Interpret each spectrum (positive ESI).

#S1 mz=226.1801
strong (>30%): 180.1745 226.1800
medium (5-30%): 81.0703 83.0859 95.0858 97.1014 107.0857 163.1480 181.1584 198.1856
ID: The ion is C13H24NO2+. Retention time: 17.4 min.
Assigned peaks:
226.1800 C13H24NO2+ (precursor)
198.1856 C12H24NO+ loss of CO
181.1584 C12H21O+ loss of CH3NO
180.1745 C12H22N+ loss of CH2O2
163.1480 C12H19+ loss of CH5NO2
107.0857 C8H11+ loss of C5H13NO2
97.1014 C7H13+ loss of C6H11NO2
95.0858 C7H11+ loss of C6H13NO2
83.0859 C6H11+ loss of C7H13NO2
81.0703 C6H9+ loss of C7H15NO2

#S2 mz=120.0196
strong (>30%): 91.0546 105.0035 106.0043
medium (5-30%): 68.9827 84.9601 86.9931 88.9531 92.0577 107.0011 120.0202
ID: No annotation. Retention time: 17.5 min.

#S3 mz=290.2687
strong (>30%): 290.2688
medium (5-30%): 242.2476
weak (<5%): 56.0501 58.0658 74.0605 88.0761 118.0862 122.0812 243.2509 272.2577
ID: C16H36NO3+; most likely C16H35NO3 as [M+H]+. No structure assigned. Retention time: 17.9 min.
Possible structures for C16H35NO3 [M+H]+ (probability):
N,N-bis(2-hydroxyethyl)dodecan-1-amine oxide, CCCCCCCCCCCC[N+]([O-])(CCO)CCO 49%
something else 51%
Assigned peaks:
290.2688 C16H36NO3+ (precursor)
242.2476 C15H32NO+ loss of CH4O2
122.0812 C4H12NO3+ loss of C12H24
118.0862 C5H12NO2+ loss of C11H24O
88.0761 C4H10NO+
74.0605 C3H8NO+
58.0658 C3H8N+
56.0501 C3H6N+

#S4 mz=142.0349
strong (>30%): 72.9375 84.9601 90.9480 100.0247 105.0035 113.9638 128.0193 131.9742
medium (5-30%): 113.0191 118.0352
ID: No annotation. Retention time: 17.6 min.

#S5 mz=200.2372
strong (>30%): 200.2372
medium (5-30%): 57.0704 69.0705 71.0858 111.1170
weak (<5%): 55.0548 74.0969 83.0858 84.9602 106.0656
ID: The ion is C13H30N+. Class: Organonitrogen compounds. Retention time: 17.9 min.
Assigned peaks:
200.2372 C13H30N+ (precursor)
83.0858 C6H11+ loss of C7H19N
74.0969 C4H12N+ loss of C9H18
71.0858 C5H11+ loss of C8H19N
69.0705 C5H9+ loss of C8H21N
57.0704 C4H9+ loss of C9H21N
55.0548 C4H7+ loss of C9H23N

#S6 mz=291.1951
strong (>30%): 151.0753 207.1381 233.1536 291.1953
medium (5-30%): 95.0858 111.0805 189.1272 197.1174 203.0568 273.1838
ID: The ion is C18H27O3+. Retention time: 17.6 min.
Assigned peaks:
291.1953 C18H27O3+ (precursor)
233.1536 C15H21O2+ loss of C3H6O
207.1381 C13H19O2+ loss of C5H8O
197.1174 C11H17O3+ loss of C7H10
189.1272 C13H17O+ loss of C5H10O2
151.0753 C9H11O2+ loss of C9H16O
111.0805 C7H11O+ loss of C11H16O2
95.0858 C7H11+ loss of C11H16O3

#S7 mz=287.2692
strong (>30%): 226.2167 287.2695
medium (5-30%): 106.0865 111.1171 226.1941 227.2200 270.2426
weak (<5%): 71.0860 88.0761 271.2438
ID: The ion is C16H35N2O2+. Retention time: 17.9 min.
Assigned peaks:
287.2695 C16H35N2O2+ (precursor)
270.2426 C16H32NO2+ loss of NH3
226.2167 C14H28NO+ loss of C2H7NO
111.1171 C8H15+ loss of C8H20N2O2
106.0865 C4H12NO2+ loss of C12H23N
88.0761 C4H10NO+ loss of C12H25NO
71.0860 C5H11+

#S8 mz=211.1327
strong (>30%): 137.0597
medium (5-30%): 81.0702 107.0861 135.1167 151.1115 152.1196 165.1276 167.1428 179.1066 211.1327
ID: The ion is C12H19O3+. Retention time: 17.9 min.
Assigned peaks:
211.1327 C12H19O3+ (precursor)
179.1066 C11H15O2+ loss of CH4O
167.1428 C11H19O+ loss of CO2
165.1276 C11H17O+ loss of CH2O2
151.1115 C10H15O+ loss of C2H4O2
137.0597 C8H9O2+ loss of C4H10O
135.1167 C10H15+ loss of C2H4O3
107.0861 C8H11+ loss of C4H8O3
81.0702 C6H9+ loss of C6H10O3

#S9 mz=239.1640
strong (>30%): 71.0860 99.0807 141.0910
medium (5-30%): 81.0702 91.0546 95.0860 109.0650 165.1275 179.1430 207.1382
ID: The ion is C14H23O3+. Retention time: 17.9 min.
Assigned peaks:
207.1382 C13H19O2+ loss of CH4O
179.1430 C12H19O+ loss of C2H4O2
165.1275 C11H17O+ loss of C3H6O2
141.0910 C8H13O2+ loss of C6H10O
109.0650 C7H9O+ loss of C7H14O2
99.0807 C6H11O+ loss of C8H12O2
95.0860 C7H11+ loss of C7H12O3
91.0546 C7H7+ loss of C7H16O3
81.0702 C6H9+ loss of C8H14O3
71.0860 C5H11+ loss of C9H12O3

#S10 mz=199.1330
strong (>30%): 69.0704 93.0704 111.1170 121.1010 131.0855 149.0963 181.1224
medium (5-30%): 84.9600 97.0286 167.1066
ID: The ion is C11H19O3+. Retention time: 17.8 min.
Assigned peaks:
181.1224 C11H17O2+ loss of H2O
167.1066 C10H15O2+ loss of CH4O
149.0963 C10H13O+ loss of CH6O2
131.0855 C10H11+ loss of CH8O3
121.1010 C9H13+ loss of C2H6O3
111.1170 C8H15+ loss of C3H4O3
97.0286 C5H5O2+ loss of C6H14O
93.0704 C7H9+ loss of C4H10O3
69.0704 C5H9+ loss of C6H10O3

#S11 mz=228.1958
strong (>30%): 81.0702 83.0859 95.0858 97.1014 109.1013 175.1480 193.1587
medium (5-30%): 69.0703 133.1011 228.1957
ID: The ion is C13H26NO2+. Retention time: 17.5 min.
Assigned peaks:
228.1957 C13H26NO2+ (precursor)
193.1587 C13H21O+ loss of H2O + NH3
175.1480 C13H19+ loss of 2 H2O + NH3
133.1011 C10H13+ loss of C3H13NO2
109.1013 C8H13+ loss of C5H13NO2
97.1014 C7H13+ loss of C6H13NO2
95.0858 C7H11+ loss of C6H15NO2
83.0859 C6H11+ loss of C7H15NO2
81.0702 C6H9+ loss of C7H17NO2
69.0703 C5H9+ loss of C8H17NO2

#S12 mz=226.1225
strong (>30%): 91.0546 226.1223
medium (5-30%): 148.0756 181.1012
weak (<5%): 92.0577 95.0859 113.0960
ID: C15H16NO+; most likely C15H15NO as [M+H]+. No structure assigned. Retention time: 17.5 min.
Possible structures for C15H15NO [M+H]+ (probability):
N,N-dibenzylformamide, O=CN(Cc1ccccc1)Cc1ccccc1 35%
N-Benzyl-2-phenylacetamide, O=C(Cc1ccccc1)NCc1ccccc1 12%
something else 53%
Assigned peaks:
226.1223 C15H16NO+ (precursor)
181.1012 C14H13+ loss of CH3NO
148.0756 C9H10NO+ loss of C6H6
95.0859 C7H11+ loss of C8H5NO
91.0546 C7H7+ loss of C8H9NO

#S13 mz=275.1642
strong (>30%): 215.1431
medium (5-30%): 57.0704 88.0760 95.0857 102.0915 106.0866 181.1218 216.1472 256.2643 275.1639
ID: C17H23O3+; most likely C17H22O3 as [M+H]+. No structure assigned. Retention time: 17.7 min.
Assigned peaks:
275.1639 C17H23O3+ (precursor)
215.1431 C15H19O+ loss of C2H4O2
181.1218 C11H17O2+ loss of C6H6O
95.0857 C7H11+ loss of C10H12O3
57.0704 C4H9+

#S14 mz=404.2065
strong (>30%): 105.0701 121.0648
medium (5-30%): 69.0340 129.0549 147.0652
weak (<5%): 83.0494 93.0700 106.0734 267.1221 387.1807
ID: C22H30NO6+; most likely C22H26O6 as [M+NH4]+. No structure assigned. Retention time: 17.7 min.
Possible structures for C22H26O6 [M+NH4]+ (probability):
Cc1ccc(C2OC3COC(c4ccc(C)cc4)OC3C(C(O)CO)O2)cc1 47%
Cc1ccc(C2OCC(C(O)C(O)C3COC(c4ccc(C)cc4)O3)O2)cc1 9%
Cc1ccccc1C1OC2COC(c3ccccc3C)OC2C(C(O)CO)O1 4%
Cc1ccc(C2OCC(C3OC(c4ccc(C)cc4)OC3C(O)CO)O2)cc1 3%
something else 37%
Assigned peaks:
267.1221 C14H19O5+ loss of C8H11NO
147.0652 C6H11O4+
129.0549 C6H9O3+
121.0648 C8H9O+
105.0701 C8H9+
93.0700 C7H9+
69.0340 C4H5O+

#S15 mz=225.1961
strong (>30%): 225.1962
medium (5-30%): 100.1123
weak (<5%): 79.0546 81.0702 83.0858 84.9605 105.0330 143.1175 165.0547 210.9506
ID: C13H24N2O, seen as [M+H]+; assigned to Dicyclohexylurea, O=C(NC1CCCCC1)NC1CCCCC1. Retention time: 17.7 min.
Possible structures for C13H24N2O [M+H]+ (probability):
Dicyclohexylurea, O=C(NC1CCCCC1)NC1CCCCC1 94%
something else 6%
Assigned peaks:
225.1962 C13H25N2O+ (precursor)
143.1175 C7H15N2O+ (*NC(=O)NC1CCCCC1)
105.0330 C7H5O+ loss of C6H20N2
100.1123 C6H14N+ (*NC1CCCCC1)
83.0858 C6H11+ (*C1CCCCC1)
81.0702 C6H9+ loss of C7H16N2O
79.0546 C6H7+ loss of C7H18N2O

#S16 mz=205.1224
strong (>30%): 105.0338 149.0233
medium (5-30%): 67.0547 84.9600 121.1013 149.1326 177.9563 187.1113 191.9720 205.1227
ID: The ion is C13H17O2+. Retention time: 17.5 min.
Assigned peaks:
205.1227 C13H17O2+ (precursor)
187.1113 C13H15O+ loss of H2O
149.1326 C11H17+ loss of C2O2
121.1013 C9H13+ loss of C4H4O2
105.0338 C7H5O+ loss of C6H12O
67.0547 C5H7+ loss of C8H10O2

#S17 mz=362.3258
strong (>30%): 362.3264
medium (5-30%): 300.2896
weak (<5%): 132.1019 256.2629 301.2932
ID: The ion is C20H44NO4+. Retention time: 17.7 min.
Possible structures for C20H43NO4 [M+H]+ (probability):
CCCCCCCCCCCCN(CCOCCO)CCOCCO 46%
something else 54%
Assigned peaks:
362.3264 C20H44NO4+ (precursor)
300.2896 C18H38NO2+ loss of C2H6O2
256.2629 C16H34NO+ loss of C4H10O3
132.1019 C6H14NO2+

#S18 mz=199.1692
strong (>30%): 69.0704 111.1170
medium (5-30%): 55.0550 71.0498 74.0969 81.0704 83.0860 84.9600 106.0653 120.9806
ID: The ion is C12H23O2+. Retention time: 17.7 min.
Possible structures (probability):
CC(C)C(=O)OCC(C)(C)C(O)C(C)C as [M+H-H2O]+ 16%
(1-hydroxy-2,2,4-trimethylpentan-3-yl) 2-methylpropanoate, CC(C)C(=O)OC(C(C)C)C(C)(C)CO as [M+H-H2O]+ 7%
[(Z)-oct-5-enyl] 2-methylpropanoate, CCC=CCCCCOC(=O)C(C)C as [M+H]+ 4%
something else 73%
Assigned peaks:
111.1170 C8H15+ loss of C4H8O2
83.0860 C6H11+ loss of C6H12O2
81.0704 C6H9+ loss of C6H14O2
71.0498 C4H7O+ loss of C8H16O
69.0704 C5H9+ loss of C7H14O2
55.0550 C4H7+ loss of C8H16O2

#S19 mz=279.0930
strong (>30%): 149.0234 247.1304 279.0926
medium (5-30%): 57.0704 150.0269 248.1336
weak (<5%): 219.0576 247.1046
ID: Unknown. Retention time: 17.4 min.

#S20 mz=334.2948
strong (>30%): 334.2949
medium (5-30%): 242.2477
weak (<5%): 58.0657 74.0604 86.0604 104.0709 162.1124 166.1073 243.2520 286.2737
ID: The ion is C18H40NO4+. Class: Organonitrogen compounds. Retention time: 17.9 min.
Assigned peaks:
334.2949 C18H40NO4+ (precursor)
286.2737 C17H36NO2+ loss of CH4O2
242.2477 C15H32NO+ loss of C3H8O3
166.1073 C6H16NO4+ loss of C12H24
162.1124 C7H16NO3+ loss of C11H24O
104.0709 C4H10NO2+
86.0604 C4H8NO+
74.0604 C3H8NO+
58.0657 C3H8N+

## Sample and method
Sample origin: Pavona decussata
MS platform: ThermoTM Q-ExactiveTM mass spectrometer
Preparation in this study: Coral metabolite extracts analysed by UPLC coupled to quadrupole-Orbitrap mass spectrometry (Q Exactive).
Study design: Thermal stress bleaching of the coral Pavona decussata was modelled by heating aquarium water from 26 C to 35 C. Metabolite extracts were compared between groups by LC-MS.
Material: coral
Dataset: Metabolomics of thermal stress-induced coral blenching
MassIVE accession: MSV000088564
